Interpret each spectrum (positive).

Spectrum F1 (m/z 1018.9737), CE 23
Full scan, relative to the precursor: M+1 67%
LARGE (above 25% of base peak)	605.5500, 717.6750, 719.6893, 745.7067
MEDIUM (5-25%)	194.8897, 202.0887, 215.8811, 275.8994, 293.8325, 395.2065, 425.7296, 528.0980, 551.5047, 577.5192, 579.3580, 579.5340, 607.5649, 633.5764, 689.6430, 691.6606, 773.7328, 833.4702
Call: Lipid: TG 62:1 (C65H124O6, [M+NH4]+). Observed at 874 s.
Fragment ions: 577.5192: C37H69O4+; 579.5340: C37H71O4+; 605.5500: C39H73O4+; 607.5649: C39H75O4+; 689.6430: C45H85O4+; 691.6606: C45H87O4+; 717.6750: C47H89O4+; 719.6893: C47H91O4+; 745.7067: C49H93O4+

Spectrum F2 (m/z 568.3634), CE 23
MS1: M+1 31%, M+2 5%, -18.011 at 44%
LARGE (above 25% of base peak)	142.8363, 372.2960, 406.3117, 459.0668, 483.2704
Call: No annotation. Observed at 923 s.

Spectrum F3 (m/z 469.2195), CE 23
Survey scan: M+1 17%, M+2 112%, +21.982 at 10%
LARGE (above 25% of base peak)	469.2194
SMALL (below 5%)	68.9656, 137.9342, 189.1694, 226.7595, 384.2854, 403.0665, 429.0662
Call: No annotation. Observed at 994 s.

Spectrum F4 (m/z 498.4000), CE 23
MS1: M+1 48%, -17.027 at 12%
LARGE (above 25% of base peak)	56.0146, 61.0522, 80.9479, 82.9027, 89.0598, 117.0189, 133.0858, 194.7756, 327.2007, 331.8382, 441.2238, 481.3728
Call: Composition C25H56NO8+; not identified further. Observed at 1163 s.
Fragment ions: 89.0598: C4H9O2+; 117.0189: C4H5O4+; 133.0858: C6H13O3+; 327.2007: C14H31O8+; 481.3728: C25H53O8+ (loss of NH3)

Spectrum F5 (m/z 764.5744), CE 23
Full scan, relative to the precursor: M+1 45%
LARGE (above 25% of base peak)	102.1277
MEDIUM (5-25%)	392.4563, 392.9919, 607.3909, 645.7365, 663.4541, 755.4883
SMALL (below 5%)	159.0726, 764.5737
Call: No confident match or formula. Observed at 1168 s.

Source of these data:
Sample origin: Homo sapiens
Instrument: Thermo Orbitrap Exploris 240
Run details: time: 48 hours post infection; strain: HFF-hTERT fibroblasts; material: cultured fibroblast cells; treatment: HCMV infection (TB40/E-GFP); chromatography: Reversed phase; Phenomenex Kinetex C18 (100 x 2.1mm,2.6um)
Data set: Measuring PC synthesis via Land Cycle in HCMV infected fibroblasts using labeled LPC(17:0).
